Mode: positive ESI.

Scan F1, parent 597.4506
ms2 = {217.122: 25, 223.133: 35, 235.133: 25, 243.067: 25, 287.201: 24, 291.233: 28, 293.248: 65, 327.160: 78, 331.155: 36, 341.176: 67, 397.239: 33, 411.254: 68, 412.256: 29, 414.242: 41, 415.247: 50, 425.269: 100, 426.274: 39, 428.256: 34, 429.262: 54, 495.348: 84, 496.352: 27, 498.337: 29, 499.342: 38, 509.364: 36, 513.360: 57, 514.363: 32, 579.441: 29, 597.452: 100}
C38H61O5+; most likely C38H60O5 as [M+H]+. No structure assigned. RT = 34.0 min.
Annotated peaks: 597.452 = C38H61O5+ (precursor) | 579.441 = C38H59O4+ | 513.360 = C32H49O5+ | 509.364 = C33H49O4+ | 499.342 = C31H47O5+ | 495.348 = C32H47O4+ | 428.256 = C26H36O5+• | 425.269 = C27H37O4+ | 414.242 = C25H34O5+• | 411.254 = C26H35O4+ | 397.239 = C25H33O4+ | 341.176 = C21H25O4+ | 331.155 = C19H23O5+ | 327.160 = C20H23O4+ | 293.248 = C19H33O2+ | 291.233 = C19H31O2+ | 287.201 = C19H27O2+ | 235.133 = C14H19O3+ | 223.133 = C13H19O3+ | 217.122 = C14H17O2+

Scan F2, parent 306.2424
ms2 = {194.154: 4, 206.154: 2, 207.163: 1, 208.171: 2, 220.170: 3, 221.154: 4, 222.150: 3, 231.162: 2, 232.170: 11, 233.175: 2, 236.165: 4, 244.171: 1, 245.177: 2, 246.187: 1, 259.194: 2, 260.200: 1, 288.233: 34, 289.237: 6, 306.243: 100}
The ion is C19H32NO2+. RT = 33.8 min.
Annotated peaks: 306.243 = C19H32NO2+ (precursor) | 288.233 = C19H30NO+ | 246.187 = C16H24NO+ | 244.171 = C16H22NO+ | 236.165 = C14H22NO2+ | 232.170 = C15H22NO+ | 222.150 = C13H20NO2+ | 221.154 = C14H21O2+ | 220.170 = C14H22NO+ | 206.154 = C13H20NO+ | 194.154 = C12H20NO+

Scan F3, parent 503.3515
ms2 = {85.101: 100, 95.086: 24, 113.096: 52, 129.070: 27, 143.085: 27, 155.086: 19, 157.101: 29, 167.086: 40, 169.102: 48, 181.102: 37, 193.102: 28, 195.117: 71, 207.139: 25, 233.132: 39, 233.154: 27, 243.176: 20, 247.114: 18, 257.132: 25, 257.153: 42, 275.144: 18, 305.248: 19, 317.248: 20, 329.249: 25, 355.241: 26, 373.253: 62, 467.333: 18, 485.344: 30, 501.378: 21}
The ion is best explained as C34H47O3+. RT = 34.4 min.
Annotated peaks: 485.344 = C34H45O2+ | 467.333 = C34H43O+ | 373.253 = C27H33O+ | 355.241 = C27H31+ | 329.249 = C22H33O2+ | 317.248 = C21H33O2+ | 305.248 = C20H33O2+ | 275.144 = C20H19O+ | 257.153 = C17H21O2+ | 257.132 = C20H17+ | 243.176 = C17H23O+ | 233.154 = C15H21O2+ | 207.139 = C13H19O2+ | 195.117 = C15H15+ | 193.102 = C15H13+ | 181.102 = C14H13+ | 169.102 = C13H13+ | 167.086 = C13H11+ | 157.101 = C12H13+ | 155.086 = C12H11+ | 143.085 = C11H11+ | 129.070 = C10H9+ | 113.096 = C7H13O+ | 95.086 = C7H11+ | 85.101 = C6H13+

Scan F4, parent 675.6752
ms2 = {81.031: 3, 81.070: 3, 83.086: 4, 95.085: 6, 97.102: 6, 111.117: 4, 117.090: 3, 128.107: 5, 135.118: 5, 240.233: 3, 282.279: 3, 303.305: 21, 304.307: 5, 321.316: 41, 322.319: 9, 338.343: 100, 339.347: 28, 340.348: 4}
The ion is C44H87N2O2+. Likely class: Fatty Acyls. RT = 39.2 min.
Annotated peaks: 338.343 = C22H44NO+ | 321.316 = C22H41O+ | 303.305 = C22H39+ | 135.118 = C10H15+ | 128.107 = C7H14NO+ | 97.102 = C7H13+ | 95.085 = C7H11+ | 83.086 = C6H11+

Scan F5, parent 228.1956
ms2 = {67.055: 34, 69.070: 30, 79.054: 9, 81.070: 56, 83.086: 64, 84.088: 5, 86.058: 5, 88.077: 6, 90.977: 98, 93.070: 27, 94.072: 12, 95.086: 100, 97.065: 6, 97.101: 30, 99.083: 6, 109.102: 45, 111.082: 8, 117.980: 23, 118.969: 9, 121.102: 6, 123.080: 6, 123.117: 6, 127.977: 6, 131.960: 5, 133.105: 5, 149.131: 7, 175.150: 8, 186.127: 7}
The ion is C13H26NO2+. RT = 39.3 min.
Annotated peaks: 123.117 = C9H15+ | 123.080 = C8H11O+ | 121.102 = C9H13+ | 111.082 = C7H11O+ | 109.102 = C8H13+ | 97.101 = C7H13+ | 97.065 = C6H9O+ | 95.086 = C7H11+ | 93.070 = C7H9+ | 88.077 = C4H10NO+ | 83.086 = C6H11+ | 81.070 = C6H9+ | 79.054 = C6H7+ | 69.070 = C5H9+ | 67.055 = C5H7+

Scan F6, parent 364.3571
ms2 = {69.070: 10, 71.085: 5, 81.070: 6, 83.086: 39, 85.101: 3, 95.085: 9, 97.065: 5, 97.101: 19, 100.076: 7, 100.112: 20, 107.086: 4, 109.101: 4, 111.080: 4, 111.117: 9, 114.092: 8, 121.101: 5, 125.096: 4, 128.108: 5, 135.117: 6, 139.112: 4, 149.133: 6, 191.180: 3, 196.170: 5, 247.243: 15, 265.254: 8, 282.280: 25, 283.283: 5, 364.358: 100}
Ion formula probably C24H46NO+. RT = 34.8 min.
Annotated peaks: 364.358 = C24H46NO+ (precursor) | 282.280 = C18H36NO+ | 265.254 = C18H33O+ | 247.243 = C18H31+ | 196.170 = C12H22NO+ | 191.180 = C14H23+ | 149.133 = C11H17+ | 139.112 = C9H15O+ | 135.117 = C10H15+ | 128.108 = C7H14NO+ | 125.096 = C8H13O+ | 121.101 = C9H13+ | 114.092 = C6H12NO+ | 111.117 = C8H15+ | 111.080 = C7H11O+ | 109.101 = C8H13+ | 107.086 = C8H11+ | 100.112 = C6H14N+ | 100.076 = C5H10NO+ | 97.101 = C7H13+ | 97.065 = C6H9O+ | 95.085 = C7H11+ | 85.101 = C6H13+ | 83.086 = C6H11+ | 81.070 = C6H9+ | 71.085 = C5H11+ | 69.070 = C5H9+

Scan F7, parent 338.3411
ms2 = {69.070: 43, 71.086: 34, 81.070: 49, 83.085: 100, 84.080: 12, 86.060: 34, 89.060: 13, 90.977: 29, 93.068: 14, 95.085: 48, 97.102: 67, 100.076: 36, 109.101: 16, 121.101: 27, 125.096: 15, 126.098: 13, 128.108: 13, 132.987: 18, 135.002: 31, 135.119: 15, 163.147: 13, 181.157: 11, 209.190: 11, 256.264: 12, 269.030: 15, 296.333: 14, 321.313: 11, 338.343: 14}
The ion is C22H44NO+. RT = 39.0 min.
Annotated peaks: 338.343 = C22H44NO+ (precursor) | 296.333 = C20H42N+ | 256.264 = C16H34NO+ | 209.190 = C14H25O+ | 128.108 = C7H14NO+ | 125.096 = C8H13O+ | 121.101 = C9H13+ | 109.101 = C8H13+ | 100.076 = C5H10NO+ | 97.102 = C7H13+ | 95.085 = C7H11+ | 86.060 = C4H8NO+ | 84.080 = C5H10N+ | 83.085 = C6H11+ | 81.070 = C6H9+ | 71.086 = C5H11+ | 69.070 = C5H9+

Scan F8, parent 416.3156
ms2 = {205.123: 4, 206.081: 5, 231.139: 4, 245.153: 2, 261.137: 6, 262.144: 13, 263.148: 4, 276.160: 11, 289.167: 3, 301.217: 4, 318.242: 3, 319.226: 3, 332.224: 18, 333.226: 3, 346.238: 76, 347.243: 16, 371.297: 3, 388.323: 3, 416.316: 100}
Ion formula probably C26H42NO3+. RT = 35.9 min.
Annotated peaks: 416.316 = C26H42NO3+ (precursor) | 388.323 = C25H42NO2+ | 346.238 = C21H32NO3+ | 332.224 = C20H30NO3+ | 301.217 = C20H29O2+ | 276.160 = C16H22NO3+ | 262.144 = C15H20NO3+ | 231.139 = C15H19O2+ | 206.081 = C11H12NO3+ | 205.123 = C13H17O2+

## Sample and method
Species: Pseudomonas aurantiaca
Acquired on: maXis
Preparation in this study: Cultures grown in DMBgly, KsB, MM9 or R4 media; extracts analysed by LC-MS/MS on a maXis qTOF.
Study design: Paired omics dataset of Pseudomonas, Streptomyces and Nocardia strains grown in different media, with medium controls and blanks. Metabolites were profiled by LC-MS for molecular networking.
Sample: strain: PB-St2; medium: KsB
Data set: Dataset Creation from GNPS Molcular Networking - Pseudomonas, streptomycetes, and Nocardia spp.
Tags: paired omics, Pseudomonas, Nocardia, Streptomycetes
